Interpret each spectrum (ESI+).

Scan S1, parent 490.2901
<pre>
432.216 -- 567
431.214 -- 4780
285.242 -- 1866
184.073 -- 1815 "C9H12O4+•"
146.981 -- 2771
105.110 -- 299
104.108 -- 9999 "C5H14NO+"
95.086 -- 400 "C7H11+"
86.097 -- 2785 "C5H12N+"
81.071 -- 278 "C6H9+"
71.086 -- 539 "C5H11+"
71.074 -- 316
60.082 -- 395 "C3H10N+"
57.070 -- 626 "C4H9+"
</pre>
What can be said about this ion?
LPC 14:0, C22H46NO7P, [M+Na]+ (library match). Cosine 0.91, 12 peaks.

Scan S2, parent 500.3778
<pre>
359.259 -- 2885
133.086 -- 3698 "C6H13O3+"
131.085 -- 3889
119.086 -- 3239 "C9H11+"
105.070 -- 3332 "C8H9+"
95.086 -- 3801 "C7H11+"
93.070 -- 4702 "C7H9+"
91.055 -- 4995 "C7H7+"
89.060 -- 9999 "C4H9O2+"
81.070 -- 4589 "C6H9+"
79.055 -- 4890 "C6H7+"
71.086 -- 3100 "C5H11+"
67.055 -- 5366 "C5H7+"
62.061 -- 5517
</pre>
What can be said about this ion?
Composition C24H54NO9+; not identified further. Likely class: Organooxygen compounds.

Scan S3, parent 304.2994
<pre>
304.299 -- 8671 "C21H38N+ (precursor)"
285.299 -- 363
213.242 -- 239
212.236 -- 4243
95.086 -- 201
92.058 -- 277
91.055 -- 9999 "C7H7+"
60.045 -- 469
58.066 -- 3276 "C3H8N+"
</pre>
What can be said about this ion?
Benzododecinium, CCCCCCCCCCCC[N+](C)(C)Cc1ccccc1 or a close isomer (C21H38N, [M]+). Likely class: Benzene and substituted derivatives.
Possible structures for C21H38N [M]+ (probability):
  Benzododecinium, CCCCCCCCCCCC[N+](C)(C)Cc1ccccc1 96%
  other 4%

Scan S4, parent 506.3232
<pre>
447.289 -- 829 "C23H44O6P+"
184.073 -- 9115
181.025 -- 770
163.015 -- 2059
155.010 -- 1114 "C3H8O5P+"
125.001 -- 3217 "C2H6O4P+"
104.107 -- 6474 "C5H14NO+"
98.985 -- 600 "H4O4P+"
95.086 -- 740 "C7H11+"
88.040 -- 4279 "C3H6NO2+"
86.097 -- 9999 "C5H12N+"
71.074 -- 962
60.081 -- 861 "C3H10N+"
57.070 -- 657 "C4H9+"
</pre>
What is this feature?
lysophosphatidylcholine; LPC 17:2; C25H48NO7P; [M+H]+.

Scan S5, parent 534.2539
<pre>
517.233 -- 528
345.156 -- 473 "C16H25O8+"
217.108 -- 713 "C10H17O5+"
184.073 -- 1344 "C9H12O4+•"
174.084 -- 497
173.082 -- 9999 "C8H13O4+"
155.071 -- 5678 "C8H11O3+"
127.076 -- 406 "C7H11O2+"
111.044 -- 2146 "C6H7O2+"
104.108 -- 943
101.060 -- 480 "C5H9O2+"
86.097 -- 534
83.049 -- 763 "C5H7O+"
55.055 -- 556 "C4H7+"
</pre>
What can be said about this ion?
C24H40NO12+; most likely C24H36O12 as [M+NH4]+. No structure assigned.
Possible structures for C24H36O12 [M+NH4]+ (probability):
  O=C1CCCCC(=O)OCCOC(=O)CCCCC(=O)OCCOC(=O)CCCCC(=O)OCCO1 (in silico) 22%
  other 78%

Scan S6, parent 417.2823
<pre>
417.277 -- 4148
121.092 -- 1515
120.089 -- 6357
119.086 -- 9999 "C9H11+"
91.054 -- 285
</pre>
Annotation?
C20H42NaO7+; most likely C20H42O7 as [M+Na]+. No structure assigned. Likely class: Organooxygen compounds. This ion alone may not settle the call.

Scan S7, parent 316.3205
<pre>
316.321 -- 9999 "C19H42NO2+ (precursor)"
298.310 -- 623
272.296 -- 63
106.086 -- 2306
102.092 -- 279
88.076 -- 1846
85.101 -- 304 "C6H13+"
79.083 -- 63
79.078 -- 91
71.086 -- 506 "C5H11+"
70.066 -- 911
57.070 -- 915 "C4H9+"
</pre>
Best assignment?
Composition C19H42NO2+; not identified further.

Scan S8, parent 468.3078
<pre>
468.305 -- 229
450.303 -- 250
295.318 -- 222
285.243 -- 359
185.077 -- 222
184.073 -- 9999 "C9H12O4+•"
124.999 -- 1173
104.108 -- 7782 "C5H14NO+"
86.097 -- 2722 "C5H12N+"
60.081 -- 835 "C3H10N+"
57.070 -- 209
</pre>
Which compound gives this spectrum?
Lipid: LPC 14:0 (C22H46NO7P, [M+H]+).

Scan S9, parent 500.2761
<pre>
359.258 -- 5292 "C23H35O3+"
131.086 -- 5620 "C10H11+"
129.054 -- 3454 "C6H9O3+"
119.086 -- 5864 "C9H11+"
117.070 -- 4414 "C9H9+"
107.086 -- 4834 "C8H11+"
105.070 -- 5219 "C8H9+"
95.086 -- 7157 "C7H11+"
93.070 -- 8935 "C7H9+"
91.055 -- 9735 "C7H7+"
81.070 -- 7602 "C6H9+"
79.055 -- 8129 "C6H7+"
67.055 -- 9999 "C5H7+"
62.061 -- 5834 "C2H8NO+"
</pre>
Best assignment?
lysophosphatidylethanolamine; LPE 20:5; C25H42NO7P; [M+H]+.

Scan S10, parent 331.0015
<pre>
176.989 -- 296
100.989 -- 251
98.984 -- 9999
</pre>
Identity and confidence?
No annotation.

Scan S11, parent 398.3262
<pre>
398.322 -- 1051
144.101 -- 256
119.086 -- 442 "C9H11+"
85.029 -- 9999 "C4H5O2+"
81.070 -- 221
69.070 -- 220
60.081 -- 1034 "C3H10N+"
</pre>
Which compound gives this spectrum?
Fragments are those of a acylcarnitine. Mass fits CAR 16:1, C23H43NO4, as [M+H]+.

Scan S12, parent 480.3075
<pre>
462.303 -- 207
240.099 -- 354
185.077 -- 293
184.073 -- 9999 "C9H12O4+•"
181.025 -- 573
124.999 -- 2030
104.107 -- 7655 "C5H14NO+"
95.086 -- 232
88.040 -- 323
86.097 -- 3928 "C5H12N+"
83.086 -- 211
71.074 -- 274
69.070 -- 259
60.081 -- 899 "C3H10N+"
</pre>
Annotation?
Fragments are those of a lysophosphatidylcholine. Mass fits LPC 15:1, C23H46NO7P, as [M+H]+.

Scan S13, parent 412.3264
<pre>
353.245 -- 250
310.231 -- 223
283.175 -- 283
177.113 -- 644 "C8H17O4+"
133.086 -- 3645 "C6H13O3+"
133.065 -- 539 "C9H9O+"
89.060 -- 9999 "C4H9O2+"
87.045 -- 242
84.081 -- 235
73.066 -- 433 "C4H9O+"
72.081 -- 209
71.086 -- 4013 "C5H11+"
69.070 -- 385
57.071 -- 2693 "C4H9+"
</pre>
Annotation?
C20H46NO7+; most likely C20H42O7 as [M+NH4]+. No structure assigned. Likely class: Organooxygen compounds.
Possible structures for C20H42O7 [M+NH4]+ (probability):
  CCCCCCCCOCCOCCOCCOCCOCCOCCO 47%
  CCCCC(CC)COCCOCCOCCOCCOCCOCCO 4%
  other 49%

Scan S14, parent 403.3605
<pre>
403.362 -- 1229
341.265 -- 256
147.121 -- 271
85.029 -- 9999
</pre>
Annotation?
No annotation.

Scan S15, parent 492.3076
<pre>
474.300 -- 234
185.077 -- 295
184.073 -- 9999 "C9H12O4+•"
124.999 -- 1285
104.108 -- 6899 "C5H14NO+"
86.097 -- 3081 "C5H12N+"
71.074 -- 212
60.081 -- 906 "C3H10N+"
</pre>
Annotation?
Level 3: LPC 16:2 | C24H46NO7P | [M+H]+. The chain is known only by its carbons and double bonds.

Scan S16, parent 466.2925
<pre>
448.323 -- 470
392.289 -- 497
312.325 -- 3576
295.318 -- 1193
294.318 -- 9999 "C20H40N+"
184.073 -- 3308 "C9H12O4+•"
155.010 -- 571 "C3H8O5P+"
124.999 -- 500
104.107 -- 2644 "C5H14NO+"
86.097 -- 1034 "C5H12N+"
84.082 -- 1717 "C5H10N+"
83.086 -- 420 "C6H11+"
69.070 -- 507 "C5H9+"
55.055 -- 426 "C4H7+"
</pre>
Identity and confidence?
Fragments are those of a lysophosphatidylcholine. Mass fits LPC 14:1, C22H44NO7P, as [M+H]+.

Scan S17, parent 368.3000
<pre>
344.976 -- 203
239.151 -- 633 "C10H23O6+"
195.122 -- 241
177.113 -- 449 "C8H17O4+"
151.096 -- 335
133.086 -- 3906 "C6H13O3+"
90.063 -- 207
89.060 -- 9999 "C4H9O2+"
83.086 -- 281
73.066 -- 317
71.086 -- 4206 "C5H11+"
69.070 -- 587 "C5H9+"
57.071 -- 2895 "C4H9+"
</pre>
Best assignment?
C18H42NO6+; most likely C18H38O6 as [M+NH4]+. No structure assigned. Likely class: Organooxygen compounds.
Possible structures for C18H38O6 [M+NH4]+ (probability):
  3,6,9,12,15-Pentaoxatricosan-1-ol, CCCCCCCCOCCOCCOCCOCCOCCO 29%
  CCC(C)CCCCOCCOCCOCCOCCOCCO 11%
  other 60%

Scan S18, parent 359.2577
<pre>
231.204 -- 4834
217.187 -- 5419
145.101 -- 6584 "C11H13+"
133.101 -- 5128 "C10H13+"
131.085 -- 4789
119.086 -- 5433 "C9H11+"
105.070 -- 5162 "C8H9+"
95.086 -- 9036 "C7H11+"
93.070 -- 7810 "C7H9+"
91.055 -- 6961 "C7H7+"
81.070 -- 9999 "C6H9+"
79.055 -- 7046 "C6H7+"
67.055 -- 8676 "C5H7+"
55.055 -- 4826 "C4H7+"
</pre>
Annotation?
Composition C23H35O3+; not identified further.

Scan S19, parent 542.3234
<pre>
184.073 -- 9999 "C9H12O4+•"
124.999 -- 1549
104.107 -- 6215 "C5H14NO+"
86.097 -- 3393 "C5H12N+"
71.074 -- 221
60.081 -- 967 "C3H10N+"
</pre>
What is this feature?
lysophosphatidylcholine; LPC 20:5; C28H48NO7P; [M+H]+. Double-bond position and branching are not determined.

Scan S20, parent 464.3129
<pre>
310.309 -- 4804
293.301 -- 894
292.301 -- 9999 "C20H38N+"
184.073 -- 1446 "C5H15NO4P+"
155.011 -- 845 "C3H8O5P+"
95.086 -- 1684 "C7H11+"
84.081 -- 1872 "C5H10N+"
83.086 -- 845 "C6H11+"
81.071 -- 1457 "C6H9+"
70.066 -- 808 "C4H8N+"
69.071 -- 1128 "C5H9+"
67.055 -- 1072 "C5H7+"
57.071 -- 881 "C4H9+"
55.055 -- 1015 "C4H7+"
</pre>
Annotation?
Lipid LPE O-18:2 (C23H46NO6P, [M+H]+); chains and positions are not fixed.

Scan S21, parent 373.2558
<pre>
373.259 -- 9999 "C18H38NaO6+ (precursor)"
326.343 -- 143
313.239 -- 68
285.010 -- 118
95.086 -- 81
91.058 -- 144
88.076 -- 118
86.032 -- 121
85.029 -- 2138 "C4H5O2+"
81.070 -- 68
73.048 -- 159
69.070 -- 66
60.082 -- 189
57.071 -- 99 "C4H9+"
</pre>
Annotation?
C18H38NaO6+; most likely C18H38O6 as [M+Na]+. No structure assigned. Likely class: Organooxygen compounds. This ion alone may not settle the call.

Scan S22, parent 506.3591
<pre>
506.356 -- 3686
447.290 -- 926 "C23H44O6P+"
184.073 -- 8061
181.025 -- 768
163.015 -- 2632
124.999 -- 3149
104.108 -- 4502 "C5H14NO+"
95.086 -- 678 "C7H11+"
88.040 -- 2759 "C3H6NO2+"
86.097 -- 9999 "C5H12N+"
71.086 -- 643 "C5H11+"
71.074 -- 895
60.081 -- 698 "C3H10N+"
57.070 -- 853 "C4H9+"
</pre>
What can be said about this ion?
Composition C26H53NO6P+; not identified further. Likely class: Glycerophospholipids.

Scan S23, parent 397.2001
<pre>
298.309 -- 572
135.081 -- 215
133.065 -- 427 "C9H9O+"
120.089 -- 392
119.086 -- 9999 "C9H11+"
107.086 -- 213
85.029 -- 315
69.034 -- 281
</pre>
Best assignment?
Composition C24H29O5+; not identified further.
Possible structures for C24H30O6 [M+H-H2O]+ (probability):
  Dimethyldibenzylidene sorbitol, Cc1ccc(C2OC3COC(c4ccc(C)c(C)c4)OC3C(C(O)CO)O2)cc1C 21%
  Cc1ccc(C)c(C2OC3COC(c4cc(C)ccc4C)OC3C(C(O)CO)O2)c1 7%
  other 72%

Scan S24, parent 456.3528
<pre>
421.984 -- 364
184.072 -- 407
177.113 -- 669 "C8H17O4+"
146.981 -- 622
133.086 -- 3869 "C6H13O3+"
130.087 -- 336
104.107 -- 287
89.060 -- 9999 "C4H9O2+"
87.045 -- 436 "C4H7O2+"
85.029 -- 475 "C4H5O2+"
73.065 -- 302
71.086 -- 3703 "C5H11+"
69.070 -- 490 "C5H9+"
57.070 -- 2403 "C4H9+"
</pre>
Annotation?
C22H50NO8+; most likely C22H46O8 as [M+NH4]+. No structure assigned.
Possible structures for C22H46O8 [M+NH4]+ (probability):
  CCCCCCCCOCCOCCOCCOCCOCCOCCOCCO 47%
  CCCCC(CC)COCCOCCOCCOCCOCCOCCOCCO 9%
  other 44%

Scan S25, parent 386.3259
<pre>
386.328 -- 1089 "C22H44NO4+ (precursor)"
119.086 -- 870 "C9H11+"
107.086 -- 503 "C8H11+"
105.070 -- 781 "C8H9+"
95.086 -- 993 "C7H11+"
93.070 -- 1283 "C7H9+"
92.058 -- 501
91.055 -- 1545 "C7H7+"
85.029 -- 9999 "C4H5O2+"
81.070 -- 1338 "C6H9+"
79.055 -- 1457 "C6H7+"
67.055 -- 1966 "C5H7+"
60.081 -- 914 "C3H10N+"
57.034 -- 515 "C3H5O+"
</pre>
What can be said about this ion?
CAR 15:0, C22H43NO4, [M+H]+; acylcarnitine by its class-specific fragments. The spectrum gives chain length, not branching or attachment site.

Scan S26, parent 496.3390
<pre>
496.337 -- 208 "C24H51NO7P+ (precursor)"
478.331 -- 262
313.275 -- 239
185.078 -- 259
184.073 -- 9999 "C9H12O4+•"
124.999 -- 1236
105.110 -- 206
104.108 -- 7592 "C5H14NO+"
86.097 -- 2920 "C5H12N+"
60.081 -- 878 "C3H10N+"
57.070 -- 247
</pre>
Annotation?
[M+H]+ of LPC 16:0, C24H50NO7P (rule-based lipid annotation).

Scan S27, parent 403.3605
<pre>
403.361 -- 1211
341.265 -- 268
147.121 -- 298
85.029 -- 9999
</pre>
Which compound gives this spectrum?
No annotation.

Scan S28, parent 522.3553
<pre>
504.346 -- 236
185.077 -- 237
184.073 -- 9999 "C9H12O4+•"
124.999 -- 1246
104.108 -- 7192 "C5H14NO+"
86.097 -- 2959 "C5H12N+"
60.081 -- 844 "C3H10N+"
</pre>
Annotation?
LPC 18:1, C26H52NO7P, [M+H]+; lysophosphatidylcholine by its class-specific fragments. The chain is known only by its carbons and double bonds.

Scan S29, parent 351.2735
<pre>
195.123 -- 1830 "C8H19O5+"
133.086 -- 3530 "C6H13O3+"
109.102 -- 662 "C8H13+"
104.992 -- 1272
97.102 -- 2413 "C7H13+"
95.086 -- 1010 "C7H11+"
89.060 -- 9999 "C4H9O2+"
87.045 -- 1165 "C4H7O2+"
84.082 -- 762
83.086 -- 8983 "C6H11+"
81.070 -- 1153 "C6H9+"
69.070 -- 2768 "C5H9+"
57.070 -- 1787 "C4H9+"
55.055 -- 2849 "C4H7+"
</pre>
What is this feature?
C18H39O6+; most likely C18H38O6 as [M+H]+. No structure assigned. Likely class: Organooxygen compounds.
Possible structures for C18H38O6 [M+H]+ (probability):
  OCCCCCCCCCCOCCOCCOCCOCCO (in silico) 16%
  1-[2-[2-[2-(2-hydroxyethoxy)ethoxy]ethoxy]ethoxy]decan-2-ol, CCCCCCCCC(O)COCCOCCOCCOCCO 3%
  other 81%

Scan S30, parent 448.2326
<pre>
337.021 -- 220
297.134 -- 633 "C15H21O6+"
294.317 -- 409
279.122 -- 258
151.076 -- 363
149.024 -- 280
134.069 -- 485
133.065 -- 9999 "C9H9O+"
129.055 -- 284
111.044 -- 232
107.086 -- 325
83.049 -- 291
81.034 -- 496 "C5H5O+"
69.034 -- 394
</pre>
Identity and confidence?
C24H34NO7+; most likely C24H30O7 as [M+NH4]+. No structure assigned.

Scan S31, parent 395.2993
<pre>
298.309 -- 890
217.086 -- 577
183.175 -- 1074 "C12H23O+"
177.113 -- 334
133.086 -- 2676 "C6H13O3+"
95.086 -- 417 "C7H11+"
89.060 -- 9999 "C4H9O2+"
85.101 -- 348
81.071 -- 414 "C6H9+"
73.066 -- 511 "C4H9O+"
71.086 -- 4152 "C5H11+"
70.066 -- 363
69.070 -- 691 "C5H9+"
57.070 -- 3659 "C4H9+"
</pre>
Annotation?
C20H43O7+; most likely C20H42O7 as [M+H]+. No structure assigned. Likely class: Organooxygen compounds.
Possible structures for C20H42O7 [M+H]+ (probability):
  CCCCCCCCOCCOCCOCCOCCOCCOCCO 46%
  other 54%

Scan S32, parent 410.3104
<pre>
303.299 -- 908
239.148 -- 876
177.113 -- 825 "C8H17O4+"
155.143 -- 3371 "C10H19O+"
137.133 -- 4228 "C10H17+"
136.062 -- 691
133.086 -- 4260 "C6H13O3+"
97.102 -- 1849 "C7H13+"
95.086 -- 4174 "C7H11+"
89.061 -- 9999 "C4H9O2+"
85.065 -- 807 "C5H9O+"
81.070 -- 3386 "C6H9+"
73.065 -- 812 "C4H9O+"
57.034 -- 4460 "C3H5O+"
</pre>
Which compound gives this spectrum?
C20H44NO7+; most likely C20H40O7 as [M+NH4]+. No structure assigned.

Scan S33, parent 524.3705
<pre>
506.357 -- 262
341.307 -- 219
185.077 -- 275
184.073 -- 9999 "C9H12O4+•"
124.999 -- 1285
104.108 -- 7416 "C5H14NO+"
86.097 -- 3003 "C5H12N+"
60.081 -- 889 "C3H10N+"
</pre>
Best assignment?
lysophosphatidylcholine; LPC 18:0; C26H54NO7P; [M+H]+. Branching and the place of the chain on the backbone are not determined.

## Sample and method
Organism listed for the study: Rattus norvegicus
MS platform: Thermo Q Exactive HF-X Orbitrap
Method: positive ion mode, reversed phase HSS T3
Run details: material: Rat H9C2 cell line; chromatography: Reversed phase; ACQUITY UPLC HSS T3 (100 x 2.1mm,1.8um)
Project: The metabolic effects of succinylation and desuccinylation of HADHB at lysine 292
